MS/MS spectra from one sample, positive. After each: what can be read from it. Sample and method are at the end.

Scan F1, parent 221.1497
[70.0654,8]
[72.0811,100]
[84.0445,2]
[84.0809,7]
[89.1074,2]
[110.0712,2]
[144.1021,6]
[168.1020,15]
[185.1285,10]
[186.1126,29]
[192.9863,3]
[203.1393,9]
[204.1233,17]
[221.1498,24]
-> C9H21N2O4+; most likely C9H20N2O4 as [M+H]+. No structure assigned. Likely class: Organooxygen compounds. It comes off at 13 s.
Peak formulas, by exact mass: m/z 70.0654 C4H8N+ (C5H13NO4 lost) | m/z 72.0811 C4H10N+ (C5H11NO4 lost) | m/z 84.0809 C5H10N+ (C4H11NO4 lost) | m/z 144.1021 C7H14NO2+ (C2H7NO2 lost) | m/z 168.1020 C9H14NO2+ (2 H2O + NH3 lost) | m/z 185.1285 C9H17N2O2+ (2 H2O lost) | m/z 186.1126 C9H16NO3+ (H2O + NH3 lost) | m/z 203.1393 C9H19N2O3+ (H2O lost) | m/z 204.1233 C9H18NO4+ (NH3 lost) | m/z 221.1498 C9H21N2O4+ precursor
Possible structures for C9H20N2O4 [M+H]+ (probability): NCCCCNCC(=O)C(O)C(O)CO (in silico) (0.18) | 2-(4-aminobutylamino)oxane-3,4,5-triol, NCCCCNC1OCC(O)C(O)C1O (0.07) | not listed (0.75)

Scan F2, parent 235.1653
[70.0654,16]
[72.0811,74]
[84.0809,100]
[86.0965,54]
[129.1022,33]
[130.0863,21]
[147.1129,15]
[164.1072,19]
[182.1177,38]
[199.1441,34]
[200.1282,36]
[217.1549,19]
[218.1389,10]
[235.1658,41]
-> C10H23N2O4+; most likely C10H22N2O4 as [M+H]+. No structure assigned. It comes off at 14 s.
Peak formulas, by exact mass: m/z 70.0654 C4H8N+ (C6H15NO4 lost) | m/z 72.0811 C4H10N+ (C6H13NO4 lost) | m/z 84.0809 C5H10N+ (C5H13NO4 lost) | m/z 86.0965 C5H12N+ (C5H11NO4 lost) | m/z 129.1022 C6H13N2O+ (C4H10O3 lost) | m/z 130.0863 C6H12NO2+ (C4H11NO2 lost) | m/z 147.1129 C6H15N2O2+ (C4H8O2 lost) | m/z 164.1072 C10H14NO+ (H9NO3 lost) | m/z 182.1177 C10H16NO2+ (2 H2O + NH3 lost) | m/z 199.1441 C10H19N2O2+ (2 H2O lost) | m/z 200.1282 C10H18NO3+ (H2O + NH3 lost) | m/z 217.1549 C10H21N2O3+ (H2O lost) | m/z 218.1389 C10H20NO4+ (NH3 lost) | m/z 235.1658 C10H23N2O4+ precursor

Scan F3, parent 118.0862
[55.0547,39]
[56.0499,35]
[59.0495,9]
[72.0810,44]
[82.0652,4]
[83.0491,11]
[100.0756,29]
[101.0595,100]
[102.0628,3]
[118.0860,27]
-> Level 3: C5H11NO2 | [M+H]+ | 5-aminopentanoate or isomer | C(CN)CCC(=O)O The isomer 3-Amino-2,2-dimethylpropanoic acid (CC(C)(CN)C(=O)O) fits about as well. (Organic acids and derivatives > Carboxylic acids and derivatives). It comes off at 15 s.
Peak formulas, by exact mass: m/z 55.0547 C4H7+ (CH5NO2 lost) | m/z 56.0499 C3H6N+ (C2H6O2 lost) | m/z 59.0495 C3H7O+ (C2H5NO lost) | m/z 72.0810 C4H10N+ (CH2O2 lost) | m/z 82.0652 C5H8N+ (2 H2O lost) | m/z 83.0491 C5H7O+ (H2O + NH3 lost) | m/z 100.0756 C5H10NO+ (H2O lost) | m/z 101.0595 C5H9O2+ (NH3 lost) | m/z 118.0860 C5H12NO2+ precursor

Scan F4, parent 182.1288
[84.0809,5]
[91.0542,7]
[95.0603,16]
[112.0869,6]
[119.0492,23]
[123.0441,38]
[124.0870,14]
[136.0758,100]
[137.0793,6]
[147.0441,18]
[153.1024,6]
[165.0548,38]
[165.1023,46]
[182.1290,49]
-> Composition C9H16N3O+; not identified further. It comes off at 16 s.
Peak formulas, by exact mass: m/z 84.0809 C5H10N+ (C4H6N2O lost) | m/z 91.0542 C7H7+ (C2H9N3O lost) | m/z 95.0603 C5H7N2+ (C4H9NO lost) | m/z 112.0869 C5H10N3+ (C4H6O lost) | m/z 124.0870 C6H10N3+ (C3H6O lost) | m/z 136.0758 C8H10NO+ (CH6N2 lost) | m/z 153.1024 C8H13N2O+ (CH3N lost) | m/z 165.1023 C9H13N2O+ (NH3 lost) | m/z 182.1290 C9H16N3O+ precursor

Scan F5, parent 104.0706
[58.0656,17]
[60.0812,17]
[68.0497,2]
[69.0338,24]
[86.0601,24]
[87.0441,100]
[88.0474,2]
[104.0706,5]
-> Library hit: gamma-Aminobutyric acid; C4H9NO2; [M+H]+; NCCCC(=O)O. Alternative with the same formula: 3-aminoisobutanoic acid (CC(CN)C(=O)O). Compound class: Organic acids and derivatives / Carboxylic acids and derivatives. It comes off at 17 s.
Peak formulas, by exact mass: m/z 60.0812 C3H10N+ (CO2 lost) | m/z 68.0497 C4H6N+ (2 H2O lost) | m/z 69.0338 C4H5O+ (H2O + NH3 lost) | m/z 86.0601 C4H8NO+ (H2O lost) | m/z 87.0441 C4H7O2+ (NH3 lost) | m/z 104.0706 C4H10NO2+ precursor

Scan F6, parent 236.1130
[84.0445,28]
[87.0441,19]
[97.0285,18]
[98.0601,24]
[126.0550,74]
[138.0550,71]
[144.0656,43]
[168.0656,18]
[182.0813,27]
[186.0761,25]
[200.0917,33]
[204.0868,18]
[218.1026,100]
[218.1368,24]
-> C9H18NO6+; most likely C9H17NO6 as [M+H]+. No structure assigned. Likely class: Organooxygen compounds. It comes off at 17 s.
Peak formulas, by exact mass: m/z 84.0445 C4H6NO+ (C5H12O5 lost) | m/z 87.0441 C4H7O2+ (C5H11NO4 lost) | m/z 97.0285 C5H5O2+ (C4H13NO4 lost) | m/z 98.0601 C5H8NO+ (C4H10O5 lost) | m/z 126.0550 C6H8NO2+ (C3H10O4 lost) | m/z 138.0550 C7H8NO2+ (C2H10O4 lost) | m/z 144.0656 C6H10NO3+ (C3H8O3 lost) | m/z 168.0656 C8H10NO3+ (CH8O3 lost) | m/z 182.0813 C9H12NO3+ (3 H2O lost) | m/z 186.0761 C8H12NO4+ (CH6O2 lost) | m/z 200.0917 C9H14NO4+ (2 H2O lost) | m/z 204.0868 C8H14NO5+ (CH4O lost) | m/z 218.1026 C9H16NO5+ (H2O lost)

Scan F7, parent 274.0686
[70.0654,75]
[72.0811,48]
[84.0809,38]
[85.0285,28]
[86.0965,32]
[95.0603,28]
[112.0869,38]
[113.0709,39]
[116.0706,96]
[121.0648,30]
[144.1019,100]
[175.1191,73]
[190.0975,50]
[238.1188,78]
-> C9H17KNO6+; most likely C9H17NO6 as [M+K]+. No structure assigned. Likely class: Organooxygen compounds. Another ion of the same compound would help confirm this. It comes off at 17 s.
Peak formulas, by exact mass: m/z 70.0654 C4H8N+ | m/z 72.0811 C4H10N+ | m/z 84.0809 C5H10N+ (C4H7KO6 lost) | m/z 85.0285 C4H5O2+ (C5H12KNO4 lost) | m/z 86.0965 C5H12N+ (C4H5KO6 lost) | m/z 116.0706 C5H10NO2+ (C4H7KO4 lost) | m/z 121.0648 C8H9O+ (CH8KNO5 lost) | m/z 144.1019 C7H14NO2+ (C2H3KO4 lost)

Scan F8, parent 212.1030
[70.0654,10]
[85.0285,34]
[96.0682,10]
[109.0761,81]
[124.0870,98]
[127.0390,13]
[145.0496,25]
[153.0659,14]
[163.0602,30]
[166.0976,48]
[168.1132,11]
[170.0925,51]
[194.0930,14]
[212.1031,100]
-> Ion C9H14N3O3+; neutral C9H13N3O3, RDBE 5; structure open. It comes off at 18 s.
Peak formulas, by exact mass: m/z 70.0654 C4H8N+ (C5H6N2O3 lost) | m/z 85.0285 C4H5O2+ (C5H9N3O lost) | m/z 109.0761 C6H9N2+ (C3H5NO3 lost) | m/z 124.0870 C6H10N3+ (C3H4O3 lost) | m/z 127.0390 C6H7O3+ (C3H7N3 lost) | m/z 153.0659 C7H9N2O2+ (C2H5NO lost) | m/z 166.0976 C8H12N3O+ (CH2O2 lost) | m/z 168.1132 C8H14N3O+ (CO2 lost) | m/z 170.0925 C7H12N3O2+ (C2H2O lost) | m/z 194.0930 C9H12N3O2+ (H2O lost) | m/z 212.1031 C9H14N3O3+ precursor

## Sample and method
Source given for the study: environmental samples
Acquired on: Q Exactive
Preparation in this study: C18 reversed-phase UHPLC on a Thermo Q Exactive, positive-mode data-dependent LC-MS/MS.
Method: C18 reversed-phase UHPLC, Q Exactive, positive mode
Dataset: EMP 500 Metabolomics
